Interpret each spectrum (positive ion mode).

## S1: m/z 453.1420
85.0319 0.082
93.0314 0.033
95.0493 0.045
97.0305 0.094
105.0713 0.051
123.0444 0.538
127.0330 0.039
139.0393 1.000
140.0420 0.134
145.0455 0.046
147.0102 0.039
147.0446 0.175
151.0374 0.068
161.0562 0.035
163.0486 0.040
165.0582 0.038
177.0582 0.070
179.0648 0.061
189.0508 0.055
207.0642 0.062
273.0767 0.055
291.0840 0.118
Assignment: Ion C21H25O11+, likely [M+H]+ of C21H24O11; structure open. Class: Flavonoids. RT = 102 s.
Assigned peaks: 291.0840 = C15H15O6+ | 273.0767 = C15H13O5+ | 207.0642 = C11H11O4+ | 151.0374 = C8H7O3+ | 147.0446 = C9H7O2+ | 139.0393 = C7H7O3+ | 123.0444 = C7H7O2+ | 105.0713 = C8H9+ | 95.0493 = C6H7O+
Ranked candidates for C21H24O11 [M+H]+: Catechin 7-O-glucopyranoside, OCC1OC(Oc2cc(O)c3c(c2)OC(c2ccc(O)c(O)c2)C(O)C3)C(O)C(O)C1O: 0.50 | Catechin-5-O-glucoside, OCC1OC(Oc2cc(O)cc3c2CC(O)C(c2ccc(O)c(O)c2)O3)C(O)C(O)C1O: 0.17 | Catechin 4'-O-glucopyranoside, OCC1OC(Oc2ccc(C3Oc4cc(O)cc(O)c4CC3O)cc2O)C(O)C(O)C1O: 0.07 | Catechin 3'-glucoside, OCC1OC(Oc2cc(C3Oc4cc(O)cc(O)c4CC3O)ccc2O)C(O)C(O)C1O: 0.05 | something else: 0.21

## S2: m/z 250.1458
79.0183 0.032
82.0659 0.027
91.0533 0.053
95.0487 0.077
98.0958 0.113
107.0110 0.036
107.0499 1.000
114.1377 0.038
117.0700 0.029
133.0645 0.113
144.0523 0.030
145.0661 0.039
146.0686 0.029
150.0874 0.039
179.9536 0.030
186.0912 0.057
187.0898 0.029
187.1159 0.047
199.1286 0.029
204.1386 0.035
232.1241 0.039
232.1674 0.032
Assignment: Ion formula C14H20NO3+; adduct and structure open. RT = 110 s.
Assigned peaks: 186.0912 = C12H12NO+ (loss of C2H8O2) | 133.0645 = C9H9O+ | 107.0499 = C7H7O+ | 98.0958 = C6H12N+ | 95.0487 = C6H7O+ | 91.0533 = C7H7+

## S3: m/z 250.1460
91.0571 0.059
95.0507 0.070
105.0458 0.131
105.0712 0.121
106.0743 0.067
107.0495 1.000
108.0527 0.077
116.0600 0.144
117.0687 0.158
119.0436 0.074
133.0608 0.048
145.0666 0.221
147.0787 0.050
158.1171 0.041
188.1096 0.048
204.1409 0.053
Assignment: Ion formula C14H20NO3+; adduct and structure open. RT = 111 s.
Assigned peaks: 158.1171 = C8H16NO2+ (loss of C6H4O) | 147.0787 = C10H11O+ | 145.0666 = C10H9O+ | 117.0687 = C9H9+ | 107.0495 = C7H7O+ | 105.0712 = C8H9+ | 95.0507 = C6H7O+

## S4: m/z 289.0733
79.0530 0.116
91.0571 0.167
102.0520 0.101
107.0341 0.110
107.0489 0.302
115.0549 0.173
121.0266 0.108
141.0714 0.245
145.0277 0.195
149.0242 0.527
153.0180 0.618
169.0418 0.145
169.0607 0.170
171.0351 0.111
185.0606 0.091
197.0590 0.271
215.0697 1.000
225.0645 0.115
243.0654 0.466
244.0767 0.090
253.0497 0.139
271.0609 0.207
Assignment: Ion C15H13O6+, likely [M+H]+ of C15H12O6; structure open. RT = 116 s.
Assigned peaks: 271.0609 = C15H11O5+ (loss of H2O) | 253.0497 = C15H9O4+ (loss of 2 H2O) | 243.0654 = C14H11O4+ (loss of CH2O2) | 215.0697 = C13H11O3+ (loss of C2H2O3) | 197.0590 = C13H9O2+ (loss of C2H4O4) | 185.0606 = C12H9O2+ | 153.0180 = C7H5O4+ | 149.0242 = C8H5O3+ | 145.0277 = C9H5O2+ | 141.0714 = C11H9+ | 121.0266 = C7H5O2+ | 115.0549 = C9H7+ | 107.0489 = C7H7O+ | 107.0341 = C3H7O4+ | 79.0530 = C6H7+
Ranked candidates for C15H12O6 [M+H]+: Dihydrokaempferol, O=C1c2c(O)cc(O)cc2OC(c2ccc(O)cc2)C1O: 0.37 | Maesopsin, O=C1c2c(O)cc(O)cc2OC1(O)Cc1ccc(O)cc1: 0.08 | O=C1c2c(O)cc(O)cc2OC(c2cccc(O)c2)C1O: 0.05 | O=C1c2cc(O)cc(O)c2OC(O)C1c1ccc(O)cc1: 0.03 | something else: 0.47

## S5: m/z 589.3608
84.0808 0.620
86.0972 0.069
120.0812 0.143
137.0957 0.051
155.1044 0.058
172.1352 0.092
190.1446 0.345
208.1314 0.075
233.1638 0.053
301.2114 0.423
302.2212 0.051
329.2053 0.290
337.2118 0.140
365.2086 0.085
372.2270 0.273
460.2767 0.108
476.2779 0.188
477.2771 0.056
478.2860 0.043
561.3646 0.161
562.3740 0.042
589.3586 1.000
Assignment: Ion C31H49N4O7+, likely [M+H]+ of C31H48N4O7; structure open. RT = 171 s.
Assigned peaks: 589.3586 = C31H49N4O7+ precursor | 561.3646 = C30H49N4O6+ (loss of CO) | 478.2860 = C25H40N3O6+ | 477.2771 = C29H37N2O4+ | 460.2767 = C25H38N3O5+ | 372.2270 = C21H30N3O3+ | 302.2212 = C18H28N3O+ | 301.2114 = C15H29N2O4+ | 233.1638 = C14H21N2O+ | 190.1446 = C9H20NO3+ | 172.1352 = C9H18NO2+ | 137.0957 = C9H13O+ | 120.0812 = C8H10N+ | 86.0972 = C5H12N+ | 84.0808 = C5H10N+
Ranked candidates for C31H48N4O7 [M+H]+: CCC(C)C1NC(=O)C(Cc2ccccc2)NC(=O)C(CCCCCC(O)C(O)CO)NC(=O)C2CCCCN2C1=O (in silico): 0.15 | CC(C)CC1NC(=O)C(Cc2ccccc2)NC(=O)C(CCCCCC(O)C(O)CO)NC(=O)C2CCCCN2C1=O (in silico): 0.04 | something else: 0.81

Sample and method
Mass spectrometer: Maxis II HD Bruker q-TOF
Sample: material: 2,3-dihydroxy-10,13-dimethyl-2,3,4,5,6,7,8,14,15,17-decahydro-1H-cyclopenta[a]phenanthrene-12,16-dione; run type: standard
Project: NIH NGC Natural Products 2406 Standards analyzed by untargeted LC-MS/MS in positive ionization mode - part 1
